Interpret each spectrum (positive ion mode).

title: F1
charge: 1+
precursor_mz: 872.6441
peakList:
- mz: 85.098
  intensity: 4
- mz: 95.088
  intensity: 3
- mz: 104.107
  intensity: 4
  ion: "C5H14NO+"
- mz: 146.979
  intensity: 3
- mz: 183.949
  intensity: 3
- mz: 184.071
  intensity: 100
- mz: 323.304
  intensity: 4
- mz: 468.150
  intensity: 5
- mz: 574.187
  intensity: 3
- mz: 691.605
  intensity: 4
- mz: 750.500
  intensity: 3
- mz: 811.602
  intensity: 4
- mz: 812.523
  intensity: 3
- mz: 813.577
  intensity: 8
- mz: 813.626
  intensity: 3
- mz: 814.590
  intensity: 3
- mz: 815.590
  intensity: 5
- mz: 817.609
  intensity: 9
  ion: "C49H86O7P+ (loss of CH6NNa)"
- mz: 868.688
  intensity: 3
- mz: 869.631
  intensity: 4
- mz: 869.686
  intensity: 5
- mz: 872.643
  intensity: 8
  ion: "C50H92NNaO7P+ (precursor)"
Annotation: Composition C50H92NNaO7P+; not identified further. Class: Glycerophospholipids. This ion alone may not settle the call. (p = 0.91). Retention 597 s.

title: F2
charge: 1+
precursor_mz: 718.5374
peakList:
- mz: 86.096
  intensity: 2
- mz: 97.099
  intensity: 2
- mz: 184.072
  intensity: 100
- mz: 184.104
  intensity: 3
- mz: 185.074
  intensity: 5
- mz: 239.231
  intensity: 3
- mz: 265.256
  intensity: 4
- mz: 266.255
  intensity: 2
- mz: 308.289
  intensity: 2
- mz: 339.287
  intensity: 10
  ion: "C21H39O3+"
- mz: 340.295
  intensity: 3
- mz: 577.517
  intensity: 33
  ion: "C37H69O4+"
- mz: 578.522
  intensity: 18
  ion: "C33H73NO4P+"
- mz: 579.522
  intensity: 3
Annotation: Composition C39H77NO8P+; not identified further. (p = 1.00). Retention 448 s.

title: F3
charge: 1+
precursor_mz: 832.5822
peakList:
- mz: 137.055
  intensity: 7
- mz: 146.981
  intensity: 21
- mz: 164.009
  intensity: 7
  ion: "C4H7NO4P+"
- mz: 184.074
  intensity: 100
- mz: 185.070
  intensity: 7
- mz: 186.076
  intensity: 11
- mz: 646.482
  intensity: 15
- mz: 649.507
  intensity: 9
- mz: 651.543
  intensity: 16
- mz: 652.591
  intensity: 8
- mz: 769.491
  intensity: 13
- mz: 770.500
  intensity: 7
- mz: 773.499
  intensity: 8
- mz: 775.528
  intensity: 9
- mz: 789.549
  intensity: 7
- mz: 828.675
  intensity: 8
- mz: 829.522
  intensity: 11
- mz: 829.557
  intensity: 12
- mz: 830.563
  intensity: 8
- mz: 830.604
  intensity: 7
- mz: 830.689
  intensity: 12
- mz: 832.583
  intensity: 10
  ion: "C48H83NO8P+ (precursor)"
Annotation: Lipid PC 40:7 (C48H82NO8P, [M+H]+); chains and positions are not fixed. (p = 0.90). Retention 742 s.

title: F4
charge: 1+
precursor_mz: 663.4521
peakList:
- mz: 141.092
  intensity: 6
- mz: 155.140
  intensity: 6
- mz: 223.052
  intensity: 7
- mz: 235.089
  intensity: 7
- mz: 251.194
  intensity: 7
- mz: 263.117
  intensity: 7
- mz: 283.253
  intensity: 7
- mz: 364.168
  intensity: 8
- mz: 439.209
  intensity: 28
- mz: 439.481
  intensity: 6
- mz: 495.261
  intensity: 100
  ion: "C30H40O4P+"
- mz: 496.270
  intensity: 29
  ion: "C30H41O4P+•"
- mz: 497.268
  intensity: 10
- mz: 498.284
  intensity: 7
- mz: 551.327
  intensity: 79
  ion: "C34H48O4P+"
- mz: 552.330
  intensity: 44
  ion: "C34H49O4P+•"
- mz: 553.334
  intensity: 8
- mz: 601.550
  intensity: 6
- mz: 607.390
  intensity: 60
  ion: "C38H56O4P+ (loss of C4H8)"
- mz: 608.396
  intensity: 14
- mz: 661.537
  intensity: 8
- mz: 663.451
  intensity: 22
  ion: "C42H64O4P+ (precursor)"
Annotation: Composition C42H64O4P+; not identified further. Class: Organic phosphoric acids and derivatives. (p = 0.95). Retention 779 s.

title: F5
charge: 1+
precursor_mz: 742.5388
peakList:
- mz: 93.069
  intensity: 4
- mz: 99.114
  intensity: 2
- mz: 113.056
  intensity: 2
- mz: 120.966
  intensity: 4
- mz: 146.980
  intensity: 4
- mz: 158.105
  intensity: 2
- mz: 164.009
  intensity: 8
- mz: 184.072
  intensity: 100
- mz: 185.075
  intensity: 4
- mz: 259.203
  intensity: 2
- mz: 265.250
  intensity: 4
  ion: "C18H33O+"
- mz: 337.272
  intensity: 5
  ion: "C21H37O3+"
- mz: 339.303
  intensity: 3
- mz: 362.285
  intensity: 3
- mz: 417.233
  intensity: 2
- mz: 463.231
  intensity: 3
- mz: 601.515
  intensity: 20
  ion: "C39H69O4+"
- mz: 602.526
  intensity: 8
  ion: "C35H73NO4P+"
- mz: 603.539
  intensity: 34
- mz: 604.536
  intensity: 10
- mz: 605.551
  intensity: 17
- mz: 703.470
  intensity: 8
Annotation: Composition C41H77NO8P+; not identified further. Class: Glycerophospholipids. (p = 1.00). Retention 710 s.

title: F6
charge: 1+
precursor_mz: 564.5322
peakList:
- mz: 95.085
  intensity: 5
  ion: "C7H11+"
- mz: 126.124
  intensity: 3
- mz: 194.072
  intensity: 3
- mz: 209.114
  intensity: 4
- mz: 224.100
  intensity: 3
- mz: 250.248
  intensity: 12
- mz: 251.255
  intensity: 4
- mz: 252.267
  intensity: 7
  ion: "C17H34N+"
- mz: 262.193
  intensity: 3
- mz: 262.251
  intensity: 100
  ion: "C18H32N+"
- mz: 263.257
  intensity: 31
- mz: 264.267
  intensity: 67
  ion: "C18H34N+"
- mz: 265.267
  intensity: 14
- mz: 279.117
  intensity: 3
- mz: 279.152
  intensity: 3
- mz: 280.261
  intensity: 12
  ion: "C18H34NO+"
- mz: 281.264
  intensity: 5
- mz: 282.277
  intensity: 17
  ion: "C18H36NO+"
- mz: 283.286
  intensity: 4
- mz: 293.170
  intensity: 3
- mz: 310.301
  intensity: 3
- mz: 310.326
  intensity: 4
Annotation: Lipid: Cer 36:2;O2 (C36H69NO3, [M+H]+). Only the total of carbons and double bonds is known. Retention 761 s.

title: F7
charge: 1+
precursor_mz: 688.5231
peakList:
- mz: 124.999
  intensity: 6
  ion: "C2H6O4P+"
- mz: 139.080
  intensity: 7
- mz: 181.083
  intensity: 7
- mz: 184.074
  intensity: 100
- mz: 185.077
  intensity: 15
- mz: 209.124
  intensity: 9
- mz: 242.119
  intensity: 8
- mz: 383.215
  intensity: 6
  ion: "C17H36O7P+"
- mz: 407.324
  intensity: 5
  ion: "C22H48O4P+"
- mz: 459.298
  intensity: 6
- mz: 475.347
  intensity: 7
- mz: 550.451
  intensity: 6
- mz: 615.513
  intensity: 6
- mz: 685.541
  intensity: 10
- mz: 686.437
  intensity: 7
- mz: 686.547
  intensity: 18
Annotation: [M+H]+ of PC O-30:2, C38H74NO7P (rule-based lipid annotation). Retention 676 s.

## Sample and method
Sample origin: Homo sapiens
MS platform: maXis
Clinical group: cystic fibrosis
Method: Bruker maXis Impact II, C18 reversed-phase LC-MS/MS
Material: sputum
Extract: ethyl acetate and methanol
Study: Longitudinal CF Sputum Samples
Tags: Cystic Fibrosis
MassIVE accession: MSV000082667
